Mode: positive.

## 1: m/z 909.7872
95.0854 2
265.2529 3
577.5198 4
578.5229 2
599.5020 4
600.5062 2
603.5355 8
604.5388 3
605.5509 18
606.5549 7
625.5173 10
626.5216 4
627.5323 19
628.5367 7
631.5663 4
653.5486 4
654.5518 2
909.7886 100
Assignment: Ion C57H106NaO6+, likely [M+Na]+ of C57H106O6; structure open. Class: Glycerolipids. Observed at 28.7 min.
Peak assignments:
- m/z 909.7886 C57H106NaO6+ (precursor)
- m/z 653.5486 C41H74NaO4+
- m/z 625.5173 C39H70NaO4+
- m/z 603.5355 C39H71O4+
- m/z 577.5198 C37H69O4+
- m/z 265.2529 C18H33O+
- m/z 95.0854 C7H11+

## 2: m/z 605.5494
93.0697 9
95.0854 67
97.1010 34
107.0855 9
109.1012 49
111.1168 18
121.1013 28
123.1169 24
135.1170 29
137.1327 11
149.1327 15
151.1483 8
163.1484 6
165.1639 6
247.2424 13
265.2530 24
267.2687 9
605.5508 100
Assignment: Composition C39H73O4+; not identified further. Class: Glycerolipids. Observed at 28.8 min.
Peak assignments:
- m/z 605.5508 C39H73O4+ (precursor)
- m/z 267.2687 C18H35O+
- m/z 265.2530 C18H33O+
- m/z 247.2424 C18H31+
- m/z 165.1639 C12H21+
- m/z 163.1484 C12H19+
- m/z 151.1483 C11H19+
- m/z 149.1327 C11H17+
- m/z 137.1327 C10H17+
- m/z 135.1170 C10H15+
- m/z 123.1169 C9H15+
- m/z 121.1013 C9H13+
- m/z 111.1168 C8H15+
- m/z 109.1012 C8H13+
- m/z 107.0855 C8H11+
- m/z 97.1010 C7H13+
- m/z 95.0854 C7H11+
- m/z 93.0697 C7H9+

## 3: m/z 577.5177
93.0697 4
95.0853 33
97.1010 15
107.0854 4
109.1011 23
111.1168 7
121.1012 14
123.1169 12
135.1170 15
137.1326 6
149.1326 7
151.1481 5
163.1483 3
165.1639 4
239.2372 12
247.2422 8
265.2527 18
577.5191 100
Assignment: Composition C37H69O4+; not identified further. Class: Glycerolipids. Observed at 28.8 min.
Peak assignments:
- m/z 577.5191 C37H69O4+ (precursor)
- m/z 265.2527 C18H33O+
- m/z 247.2422 C18H31+
- m/z 239.2372 C16H31O+
- m/z 165.1639 C12H21+
- m/z 163.1483 C12H19+
- m/z 151.1481 C11H19+
- m/z 149.1326 C11H17+
- m/z 137.1326 C10H17+
- m/z 135.1170 C10H15+
- m/z 123.1169 C9H15+
- m/z 121.1012 C9H13+
- m/z 111.1168 C8H15+
- m/z 109.1011 C8H13+
- m/z 107.0854 C8H11+
- m/z 97.1010 C7H13+
- m/z 95.0853 C7H11+
- m/z 93.0697 C7H9+

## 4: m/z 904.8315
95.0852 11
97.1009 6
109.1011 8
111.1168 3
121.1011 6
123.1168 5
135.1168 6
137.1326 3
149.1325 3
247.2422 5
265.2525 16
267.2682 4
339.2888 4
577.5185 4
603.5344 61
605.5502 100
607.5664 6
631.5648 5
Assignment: Lipid: TG 54:2 (C57H106O6, [M+NH4]+). Only the total of carbons and double bonds is known. Observed at 28.9 min.
Peak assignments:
- m/z 631.5648 C41H75O4+
- m/z 607.5664 C39H75O4+
- m/z 605.5502 C39H73O4+
- m/z 603.5344 C39H71O4+
- m/z 267.2682 C18H35O+
- m/z 265.2525 C18H33O+
- m/z 247.2422 C18H31+
- m/z 135.1168 C10H15+
- m/z 123.1168 C9H15+
- m/z 121.1011 C9H13+
- m/z 109.1011 C8H13+
- m/z 97.1009 C7H13+
- m/z 95.0852 C7H11+

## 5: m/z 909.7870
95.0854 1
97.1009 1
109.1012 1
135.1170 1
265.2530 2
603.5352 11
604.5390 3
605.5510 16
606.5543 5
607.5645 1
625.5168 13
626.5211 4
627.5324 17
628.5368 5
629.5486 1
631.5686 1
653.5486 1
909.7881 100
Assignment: Ion C57H106NaO6+, likely [M+Na]+ of C57H106O6; structure open. Class: Glycerolipids. Observed at 28.9 min.
Peak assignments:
- m/z 909.7881 C57H106NaO6+ (precursor)
- m/z 653.5486 C41H74NaO4+
- m/z 631.5686 C41H75O4+
- m/z 625.5168 C39H70NaO4+
- m/z 605.5510 C39H73O4+
- m/z 265.2530 C18H33O+
- m/z 135.1170 C10H15+
- m/z 109.1012 C8H13+
- m/z 97.1009 C7H13+
- m/z 95.0854 C7H11+

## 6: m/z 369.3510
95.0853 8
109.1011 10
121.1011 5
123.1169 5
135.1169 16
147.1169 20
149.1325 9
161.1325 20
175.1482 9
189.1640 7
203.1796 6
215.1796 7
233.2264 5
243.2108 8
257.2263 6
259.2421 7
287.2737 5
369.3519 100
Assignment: Composition C27H45+; not identified further. Class: Steroids and steroid derivatives. Observed at 28.9 min.
Peak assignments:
- m/z 369.3519 C27H45+ (precursor)
- m/z 287.2737 C21H35+ (C6H10 lost)
- m/z 259.2421 C19H31+
- m/z 257.2263 C19H29+
- m/z 243.2108 C18H27+
- m/z 233.2264 C17H29+
- m/z 215.1796 C16H23+
- m/z 203.1796 C15H23+
- m/z 189.1640 C14H21+
- m/z 175.1482 C13H19+
- m/z 161.1325 C12H17+
- m/z 149.1325 C11H17+
- m/z 147.1169 C11H15+
- m/z 135.1169 C10H15+
- m/z 123.1169 C9H15+
- m/z 121.1011 C9H13+
- m/z 109.1011 C8H13+
- m/z 95.0853 C7H11+

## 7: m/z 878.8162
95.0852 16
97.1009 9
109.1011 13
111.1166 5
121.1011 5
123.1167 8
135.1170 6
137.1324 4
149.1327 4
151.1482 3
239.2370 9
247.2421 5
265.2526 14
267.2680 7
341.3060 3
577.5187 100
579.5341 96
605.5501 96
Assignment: Level 3: TG 52:1 | C55H104O6 | [M+NH4]+. Sum composition; the individual chains are not resolved. Observed at 28.9 min.
Peak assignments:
- m/z 605.5501 C39H73O4+
- m/z 579.5341 C37H71O4+
- m/z 577.5187 C37H69O4+
- m/z 267.2680 C18H35O+
- m/z 265.2526 C18H33O+
- m/z 247.2421 C18H31+
- m/z 239.2370 C16H31O+
- m/z 137.1324 C10H17+
- m/z 135.1170 C10H15+
- m/z 123.1167 C9H15+
- m/z 121.1011 C9H13+
- m/z 111.1166 C8H15+
- m/z 109.1011 C8H13+
- m/z 97.1009 C7H13+
- m/z 95.0852 C7H11+

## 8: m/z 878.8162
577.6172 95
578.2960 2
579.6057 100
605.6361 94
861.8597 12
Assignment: Composition C55H108NO6+; not identified further. Class: Glycerolipids. Observed at 28.9 min.
Peak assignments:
- m/z 579.6057 C39H79O2+

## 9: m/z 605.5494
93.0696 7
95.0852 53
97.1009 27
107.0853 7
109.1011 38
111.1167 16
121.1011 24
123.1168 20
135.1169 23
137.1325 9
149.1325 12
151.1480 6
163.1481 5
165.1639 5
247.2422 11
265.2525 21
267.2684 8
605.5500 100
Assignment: Composition C39H73O4+; not identified further. Class: Glycerolipids. Observed at 28.9 min.
Peak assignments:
- m/z 605.5500 C39H73O4+ (precursor)
- m/z 267.2684 C18H35O+
- m/z 265.2525 C18H33O+
- m/z 247.2422 C18H31+
- m/z 165.1639 C12H21+
- m/z 163.1481 C12H19+
- m/z 151.1480 C11H19+
- m/z 149.1325 C11H17+
- m/z 137.1325 C10H17+
- m/z 135.1169 C10H15+
- m/z 123.1168 C9H15+
- m/z 121.1011 C9H13+
- m/z 111.1167 C8H15+
- m/z 109.1011 C8H13+
- m/z 107.0853 C8H11+
- m/z 97.1009 C7H13+
- m/z 95.0852 C7H11+
- m/z 93.0696 C7H9+

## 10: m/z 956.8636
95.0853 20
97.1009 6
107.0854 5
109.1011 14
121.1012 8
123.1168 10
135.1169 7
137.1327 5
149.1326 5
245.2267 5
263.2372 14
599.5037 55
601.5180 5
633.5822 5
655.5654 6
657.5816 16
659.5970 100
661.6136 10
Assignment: Lipid: TG 58:4 (C61H110O6, [M+NH4]+). Observed at 29.0 min.
Peak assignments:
- m/z 661.6136 C43H81O4+
- m/z 659.5970 C43H79O4+
- m/z 657.5816 C43H77O4+
- m/z 655.5654 C43H75O4+
- m/z 633.5822 C41H77O4+
- m/z 601.5180 C39H69O4+
- m/z 599.5037 C39H67O4+
- m/z 263.2372 C18H31O+
- m/z 245.2267 C18H29+
- m/z 149.1326 C11H17+
- m/z 137.1327 C10H17+
- m/z 135.1169 C10H15+
- m/z 123.1168 C9H15+
- m/z 121.1012 C9H13+
- m/z 109.1011 C8H13+
- m/z 107.0854 C8H11+
- m/z 97.1009 C7H13+
- m/z 95.0853 C7H11+

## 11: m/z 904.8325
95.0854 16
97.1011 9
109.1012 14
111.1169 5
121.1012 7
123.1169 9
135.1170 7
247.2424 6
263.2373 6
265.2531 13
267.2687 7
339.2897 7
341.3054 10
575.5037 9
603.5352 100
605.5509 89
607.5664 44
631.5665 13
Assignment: triacylglycerol; TG 54:2; C57H106O6; [M+NH4]+. Observed at 29.0 min.
Peak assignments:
- m/z 631.5665 C41H75O4+
- m/z 607.5664 C39H75O4+
- m/z 605.5509 C39H73O4+
- m/z 603.5352 C39H71O4+
- m/z 575.5037 C37H67O4+
- m/z 341.3054 C21H41O3+
- m/z 339.2897 C21H39O3+
- m/z 267.2687 C18H35O+
- m/z 265.2531 C18H33O+
- m/z 263.2373 C18H31O+
- m/z 247.2424 C18H31+
- m/z 135.1170 C10H15+
- m/z 123.1169 C9H15+
- m/z 121.1012 C9H13+
- m/z 111.1169 C8H15+
- m/z 109.1012 C8H13+
- m/z 97.1011 C7H13+
- m/z 95.0854 C7H11+

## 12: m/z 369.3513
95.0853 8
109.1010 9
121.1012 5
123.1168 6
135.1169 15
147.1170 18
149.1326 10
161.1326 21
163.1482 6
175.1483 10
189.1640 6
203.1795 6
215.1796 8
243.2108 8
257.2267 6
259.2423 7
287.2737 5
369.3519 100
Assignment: Composition C27H45+; not identified further. Class: Steroids and steroid derivatives. Observed at 29.0 min.
Peak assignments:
- m/z 369.3519 C27H45+ (precursor)
- m/z 287.2737 C21H35+ (C6H10 lost)
- m/z 259.2423 C19H31+
- m/z 257.2267 C19H29+
- m/z 243.2108 C18H27+
- m/z 215.1796 C16H23+
- m/z 203.1795 C15H23+
- m/z 189.1640 C14H21+
- m/z 175.1483 C13H19+
- m/z 163.1482 C12H19+
- m/z 161.1326 C12H17+
- m/z 149.1326 C11H17+
- m/z 147.1170 C11H15+
- m/z 135.1169 C10H15+
- m/z 123.1168 C9H15+
- m/z 121.1012 C9H13+
- m/z 109.1010 C8H13+
- m/z 95.0853 C7H11+

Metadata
MS platform: LTQ Velos ETD
Study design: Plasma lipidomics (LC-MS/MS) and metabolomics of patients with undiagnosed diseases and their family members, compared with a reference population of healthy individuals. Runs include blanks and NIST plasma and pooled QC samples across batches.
Run type: pooled QC
Method: LC-MS/MS lipidomics, positive mode
Dataset: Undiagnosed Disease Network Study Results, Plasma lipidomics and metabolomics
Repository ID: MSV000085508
